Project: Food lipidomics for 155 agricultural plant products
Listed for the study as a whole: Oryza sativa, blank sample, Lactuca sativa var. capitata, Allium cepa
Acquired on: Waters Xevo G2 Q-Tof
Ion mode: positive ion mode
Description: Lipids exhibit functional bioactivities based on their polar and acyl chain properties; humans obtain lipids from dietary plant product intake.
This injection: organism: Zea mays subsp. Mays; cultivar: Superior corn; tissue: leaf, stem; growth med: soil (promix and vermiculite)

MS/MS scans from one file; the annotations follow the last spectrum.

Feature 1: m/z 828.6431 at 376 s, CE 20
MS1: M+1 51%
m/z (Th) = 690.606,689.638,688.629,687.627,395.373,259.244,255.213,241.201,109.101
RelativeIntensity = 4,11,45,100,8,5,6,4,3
label = C43H80NO5+ (loss of C4H11O3P),-,-,C45H83O4+ (loss of C2H8NO4P),-,-,-,-,-
Feature 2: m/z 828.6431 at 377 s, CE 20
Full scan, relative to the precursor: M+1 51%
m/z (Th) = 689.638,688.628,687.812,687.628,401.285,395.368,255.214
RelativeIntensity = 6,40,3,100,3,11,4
label = -,-,-,C45H83O4+ (loss of C2H8NO4P),-,C29H47+,-
Feature 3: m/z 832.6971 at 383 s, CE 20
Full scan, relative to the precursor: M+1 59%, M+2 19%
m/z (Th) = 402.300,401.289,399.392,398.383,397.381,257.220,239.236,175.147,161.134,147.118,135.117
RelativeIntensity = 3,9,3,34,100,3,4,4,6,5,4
label = -,C22H41O6+,-,-,C29H49+,-,C16H31O+,C13H19+,-,-,C10H15+
Feature 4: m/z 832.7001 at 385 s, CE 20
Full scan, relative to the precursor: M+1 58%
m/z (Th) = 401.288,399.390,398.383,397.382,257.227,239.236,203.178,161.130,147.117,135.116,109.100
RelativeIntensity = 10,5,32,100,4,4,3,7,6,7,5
label = C22H41O6+,-,-,C29H49+,C19H29+,C16H31O+,-,-,C11H15+,-,-
Feature 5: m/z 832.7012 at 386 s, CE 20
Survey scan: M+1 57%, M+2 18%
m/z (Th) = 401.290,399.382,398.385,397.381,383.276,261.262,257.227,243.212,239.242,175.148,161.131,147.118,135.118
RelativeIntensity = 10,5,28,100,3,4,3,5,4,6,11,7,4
label = C22H41O6+,-,-,C29H49+,-,-,C19H29+,C18H27+,-,C13H19+,-,-,-
Feature 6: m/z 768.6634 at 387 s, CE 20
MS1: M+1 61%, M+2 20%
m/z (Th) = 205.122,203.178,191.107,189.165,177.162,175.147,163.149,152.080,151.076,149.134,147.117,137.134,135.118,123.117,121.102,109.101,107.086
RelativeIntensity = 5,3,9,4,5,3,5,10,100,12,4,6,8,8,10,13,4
label = C13H17O2+,-,C12H15O2+,-,-,-,C12H19+,-,C9H11O2+,-,-,-,C10H15+,C9H15+,-,C8H13+,C8H11+
Feature 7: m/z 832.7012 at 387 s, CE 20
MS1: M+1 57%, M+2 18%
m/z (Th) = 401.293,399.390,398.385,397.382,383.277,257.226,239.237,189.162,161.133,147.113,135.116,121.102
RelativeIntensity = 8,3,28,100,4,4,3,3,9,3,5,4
label = -,-,-,C29H49+,-,C19H29+,C16H31O+,-,C12H17+,-,-,C9H13+
Feature 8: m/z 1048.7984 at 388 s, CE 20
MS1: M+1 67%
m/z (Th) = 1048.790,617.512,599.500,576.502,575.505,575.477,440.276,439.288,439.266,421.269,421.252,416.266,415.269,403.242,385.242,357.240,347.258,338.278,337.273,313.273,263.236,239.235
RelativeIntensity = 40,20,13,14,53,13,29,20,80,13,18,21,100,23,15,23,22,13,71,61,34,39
label = -,C39H69O5+,C39H67O4+,-,-,-,C24H40O7+•,-,C31H35O2+,-,C31H33O+,C21H38NO7+,C22H39O7+,C31H31+,C17H37O9+,-,C22H35O3+,-,C21H37O3+,C19H37O3+,C18H31O+,-
Feature 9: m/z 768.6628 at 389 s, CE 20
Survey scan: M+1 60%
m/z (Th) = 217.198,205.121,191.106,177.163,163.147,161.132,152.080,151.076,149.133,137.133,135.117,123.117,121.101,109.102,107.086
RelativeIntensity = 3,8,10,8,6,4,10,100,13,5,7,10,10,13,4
label = -,-,C12H15O2+,C13H21+,C12H19+,C12H17+,-,C9H11O2+,C11H17+,C10H17+,C10H15+,C9H15+,C9H13+,C8H13+,-
Feature 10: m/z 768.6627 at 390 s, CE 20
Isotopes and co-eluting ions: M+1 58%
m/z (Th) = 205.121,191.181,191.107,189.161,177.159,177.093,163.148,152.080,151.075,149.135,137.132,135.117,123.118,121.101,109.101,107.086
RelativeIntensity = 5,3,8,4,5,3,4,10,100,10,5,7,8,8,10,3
label = C13H17O2+,-,C12H15O2+,-,-,-,-,-,C9H11O2+,-,C10H17+,C10H15+,C9H15+,C9H13+,C8H13+,-
Feature 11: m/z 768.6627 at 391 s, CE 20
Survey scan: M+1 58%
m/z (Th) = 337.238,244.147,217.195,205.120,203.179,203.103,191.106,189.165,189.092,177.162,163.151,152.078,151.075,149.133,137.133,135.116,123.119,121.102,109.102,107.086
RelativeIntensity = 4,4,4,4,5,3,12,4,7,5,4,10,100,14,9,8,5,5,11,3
label = -,-,-,-,C15H23+,-,C12H15O2+,-,C12H13O2+,-,-,-,C9H11O2+,C11H17+,C10H17+,C10H15+,-,C9H13+,C8H13+,-
Feature 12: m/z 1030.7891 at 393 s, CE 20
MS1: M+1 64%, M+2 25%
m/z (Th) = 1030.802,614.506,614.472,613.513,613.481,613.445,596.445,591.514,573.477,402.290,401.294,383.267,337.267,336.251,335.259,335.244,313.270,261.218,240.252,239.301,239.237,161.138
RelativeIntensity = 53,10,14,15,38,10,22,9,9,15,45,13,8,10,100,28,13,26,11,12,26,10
label = C61H108NO11+ precursor,-,-,-,C39H65O5+,C38H61O6+,C38H60O5+•,C41H67O2+,-,C29H38O+•,C25H39NO3+•,C21H37NO5+•,-,-,C21H35O3+,C17H35O6+,-,-,-,-,C16H31O+,-
Feature 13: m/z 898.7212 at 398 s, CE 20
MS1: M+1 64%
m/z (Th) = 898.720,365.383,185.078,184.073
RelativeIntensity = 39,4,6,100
label = C52H101NO8P+ precursor,-,-,C5H15NO4P+
Feature 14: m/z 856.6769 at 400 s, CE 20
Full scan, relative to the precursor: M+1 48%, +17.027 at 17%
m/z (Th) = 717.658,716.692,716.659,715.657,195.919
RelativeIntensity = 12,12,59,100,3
label = -,C47H90NO3+ (loss of C2H5O5P),-,C47H87O4+ (loss of C2H8NO4P),-
Feature 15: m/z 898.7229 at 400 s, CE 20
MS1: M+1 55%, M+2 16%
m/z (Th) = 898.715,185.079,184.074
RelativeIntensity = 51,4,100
label = -,-,C5H15NO4P+
Feature 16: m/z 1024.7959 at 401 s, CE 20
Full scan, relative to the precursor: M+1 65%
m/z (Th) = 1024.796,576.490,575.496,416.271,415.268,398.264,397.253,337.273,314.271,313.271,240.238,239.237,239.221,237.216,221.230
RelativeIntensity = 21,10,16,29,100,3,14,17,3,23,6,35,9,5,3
label = C59H110NO12+ precursor,-,-,-,C22H39O7+,-,C29H33O+,C21H37O3+,-,-,-,C16H31O+,-,-,-
Feature 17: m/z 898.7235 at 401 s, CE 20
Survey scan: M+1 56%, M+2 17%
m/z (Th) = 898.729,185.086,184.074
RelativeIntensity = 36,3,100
label = C52H101NO8P+ precursor,-,C5H15NO4P+
Feature 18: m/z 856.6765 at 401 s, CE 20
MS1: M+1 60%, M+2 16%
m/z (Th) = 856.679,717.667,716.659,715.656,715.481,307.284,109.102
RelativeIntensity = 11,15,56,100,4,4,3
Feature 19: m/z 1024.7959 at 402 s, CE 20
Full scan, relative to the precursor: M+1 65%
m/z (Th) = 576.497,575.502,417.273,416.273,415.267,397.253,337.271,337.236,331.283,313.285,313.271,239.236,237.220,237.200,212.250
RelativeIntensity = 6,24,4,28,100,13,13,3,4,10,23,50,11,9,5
label = C36H66NO4+,C37H67O4+,-,C29H36O2+•,C22H39O7+,C29H33O+,-,-,C19H39O4+,-,-,C16H31O+,-,-,-
Feature 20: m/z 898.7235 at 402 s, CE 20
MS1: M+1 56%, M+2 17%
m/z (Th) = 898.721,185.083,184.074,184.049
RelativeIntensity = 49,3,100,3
label = C52H101NO8P+ precursor,-,C5H15NO4P+,-
Feature 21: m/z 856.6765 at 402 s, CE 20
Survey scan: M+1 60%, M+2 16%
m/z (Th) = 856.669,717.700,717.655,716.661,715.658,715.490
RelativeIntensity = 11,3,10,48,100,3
label = C49H95NO8P+ precursor,-,-,-,C47H87O4+ (loss of C2H8NO4P),-
Feature 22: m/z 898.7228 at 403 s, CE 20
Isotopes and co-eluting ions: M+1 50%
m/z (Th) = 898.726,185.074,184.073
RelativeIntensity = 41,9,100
label = C52H101NO8P+ precursor,-,C5H15NO4P+
Feature 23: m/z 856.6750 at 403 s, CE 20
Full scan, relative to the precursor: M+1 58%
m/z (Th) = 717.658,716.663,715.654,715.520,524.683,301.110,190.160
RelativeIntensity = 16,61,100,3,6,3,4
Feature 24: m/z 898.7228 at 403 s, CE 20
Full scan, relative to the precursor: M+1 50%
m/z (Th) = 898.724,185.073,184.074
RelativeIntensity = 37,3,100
label = C52H101NO8P+ precursor,-,C5H15NO4P+
Feature 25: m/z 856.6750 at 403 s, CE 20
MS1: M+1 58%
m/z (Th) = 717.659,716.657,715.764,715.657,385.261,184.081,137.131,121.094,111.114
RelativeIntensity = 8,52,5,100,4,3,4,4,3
label = -,C46H86NO4+ (loss of C3H9O4P),-,C47H87O4+ (loss of C2H8NO4P),-,-,-,-,-

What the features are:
1 (828.6431): PE 42:2, C47H90NO8P, [M+H]+; phosphatidylethanolamine by its class-specific fragments.
2 (828.6431): Lipid: PE 42:2 (C47H90NO8P, [M+H]+).
3 (832.6971): [M+NH4]+, C51H90O7, CCCCCCCCCCCCCCCC(=O)OCC1OC(OC2CCC3(C)C(=CCC4C3CCC3(C)C(C(C)CCC(CC)C(C)C)CCC43)C2)C(O)C(O)C1O, Sitoindoside I [level 2] The spectrum does not place double bonds or branches. (Lipids and lipid-like molecules > Steroids and steroid derivatives)
4 (832.7001): Level 2: Sitoindoside I | C51H90O7 | [M+NH4]+ | CCCCCCCCCCCCCCCC(=O)OCC1OC(OC2CCC3(C)C(=CCC4C3CCC3(C)C(C(C)CCC(CC)C(C)C)CCC43)C2)C(O)C(O)C1O Chain, branch and double-bond positions are not determined. Belongs to Steroids and steroid derivatives.
5 (832.7012): Neutral formula C51H90O7 ([M+NH4]+); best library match Sitoindoside I, SMILES C1C2=CCC3C(CCC4(C)C(C(C)CCC(CC)C(C)C)CCC34)C2(C)CCC1OC1OC(COC(=O)CCCCCCCCCCCCCCC)C(O)C(O)C1O. Chain isomers are possible. Belongs to Lipids and lipid-like molecules > Steroids and steroid derivatives.
6 (768.6634): Ion C53H86NO2+, likely [M+NH4]+ of C53H82O2; structure open. Class: Prenol lipids.
Candidates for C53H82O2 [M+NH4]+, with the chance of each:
- plastochromanol 8, CC(C)=CCCC(C)=CCCC(C)=CCCC(C)=CCCC(C)=CCCC(C)=CCCC(C)=CCCC(C)=CCCC1(C)CCc2cc(O)c(C)c(C)c2O1: 0.19
- plastoquinol-9, CC(C)=CCCC(C)=CCCC(C)=CCCC(C)=CCCC(C)=CCCC(C)=CCCC(C)=CCCC(C)=CCCC(C)=CCc1cc(O)c(C)c(C)c1O: 0.12
- not listed: 0.69
7 (832.7012): C51H90O7, seen as [M+NH4]+. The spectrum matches Sitoindoside I, CCCCCCCCCCCCCCCC(=O)OCC1OC(OC2CCC3(C)C(=CCC4C3CCC3(C)C(C(C)CCC(CC)C(C)C)CCC43)C2)C(O)C(O)C1O (MSI level 2). The spectrum does not place double bonds or branches. Class: Lipids and lipid-like molecules > Steroids and steroid derivatives.
8 (1048.7984): The ion is C61H110NO12+. Class: Organooxygen compounds.
9 (768.6628): Ion C53H86NO2+, likely [M+NH4]+ of C53H82O2; structure open. Class: Prenol lipids. (p = 0.92).
Candidates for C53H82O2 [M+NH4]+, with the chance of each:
- plastochromanol 8, CC(C)=CCCC(C)=CCCC(C)=CCCC(C)=CCCC(C)=CCCC(C)=CCCC(C)=CCCC(C)=CCCC1(C)CCc2cc(O)c(C)c(C)c2O1: 0.19
- plastoquinol-9, CC(C)=CCCC(C)=CCCC(C)=CCCC(C)=CCCC(C)=CCCC(C)=CCCC(C)=CCCC(C)=CCCC(C)=CCc1cc(O)c(C)c(C)c1O: 0.12
- not listed: 0.69
10 (768.6627): Ion C53H86NO2+, likely [M+NH4]+ of C53H82O2; structure open. Class: Prenol lipids. (p = 0.92).
Candidates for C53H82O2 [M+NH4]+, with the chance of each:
- plastochromanol 8, CC(C)=CCCC(C)=CCCC(C)=CCCC(C)=CCCC(C)=CCCC(C)=CCCC(C)=CCCC(C)=CCCC1(C)CCc2cc(O)c(C)c(C)c2O1: 0.19
- plastoquinol-9, CC(C)=CCCC(C)=CCCC(C)=CCCC(C)=CCCC(C)=CCCC(C)=CCCC(C)=CCCC(C)=CCCC(C)=CCc1cc(O)c(C)c(C)c1O: 0.12
- not listed: 0.69
11 (768.6627): Ion C53H86NO2+, likely [M+NH4]+ of C53H82O2; structure open. Class: Prenol lipids.
Candidates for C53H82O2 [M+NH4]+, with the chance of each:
- plastochromanol 8, CC(C)=CCCC(C)=CCCC(C)=CCCC(C)=CCCC(C)=CCCC(C)=CCCC(C)=CCCC(C)=CCCC1(C)CCc2cc(O)c(C)c(C)c2O1: 0.19
- plastoquinol-9, CC(C)=CCCC(C)=CCCC(C)=CCCC(C)=CCCC(C)=CCCC(C)=CCCC(C)=CCCC(C)=CCCC(C)=CCc1cc(O)c(C)c(C)c1O: 0.12
- not listed: 0.69
12 (1030.7891): The ion is C61H108NO11+. This ion alone may not settle the call. (p = 0.91)
13 (898.7212): Fragments are those of a phosphatidylcholine. Mass fits PC 44:2, C52H100NO8P, as [M+H]+.
14 (856.6769): PE 44:2, C49H94NO8P, [M+H]+; phosphatidylethanolamine by its class-specific fragments.
15 (898.7229): PC 44:2, C52H100NO8P, [M+H]+; phosphatidylcholine by its class-specific fragments.
16 (1024.7959): Ion C59H110NO12+, likely [M+NH4]+ of C59H106O12; structure open. Class: Organooxygen compounds.
Candidates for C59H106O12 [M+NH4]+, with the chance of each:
- CCCCCC=CCC=CCCCCCCCC(=O)OCC(COC1OC(C(=O)O)C(O)C(O)C1OC(=O)CCCCCCCCCCCCCCC)OC(=O)CCCCCCCCCCCCCCC: 0.50
- CCCCCC=CCC=CCCCCCCCC(=O)OC(COC(=O)CCCCCCCCCCCCCCC)COC1OC(C(=O)O)C(O)C(O)C1OC(=O)CCCCCCCCCCCCCCC (in silico): 0.03
- not listed: 0.47
17 (898.7235): Lipid: PC 44:2 (C52H100NO8P, [M+H]+).
18 (856.6765): Fragments are those of a phosphatidylethanolamine. Mass fits PE 44:2, C49H94NO8P, as [M+H]+. Only the total of carbons and double bonds is known.
19 (1024.7959): Ion C59H110NO12+, likely [M+NH4]+ of C59H106O12; structure open. Class: Organooxygen compounds.
Candidates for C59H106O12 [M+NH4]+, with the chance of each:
- CCCCCC=CCC=CCCCCCCCC(=O)OCC(COC1OC(C(=O)O)C(O)C(O)C1OC(=O)CCCCCCCCCCCCCCC)OC(=O)CCCCCCCCCCCCCCC: 0.50
- CCCCCC=CCC=CCCCCCCCC(=O)OC(COC(=O)CCCCCCCCCCCCCCC)COC1OC(C(=O)O)C(O)C(O)C1OC(=O)CCCCCCCCCCCCCCC (in silico): 0.03
- not listed: 0.47
20 (898.7235): [M+H]+ of PC 44:2, C52H100NO8P (rule-based lipid annotation).
21 (856.6765): PE 44:2, C49H94NO8P, [M+H]+; phosphatidylethanolamine by its class-specific fragments.
22 (898.7228): [M+H]+ of PC 44:2, C52H100NO8P (rule-based lipid annotation).
23 (856.6750): [M+H]+ of PE 44:2, C49H94NO8P (rule-based lipid annotation).
24 (898.7228): phosphatidylcholine; PC 44:2; C52H100NO8P; [M+H]+.
25 (856.6750): [M+H]+ of PE 44:2, C49H94NO8P (rule-based lipid annotation). Only the total of carbons and double bonds is known.
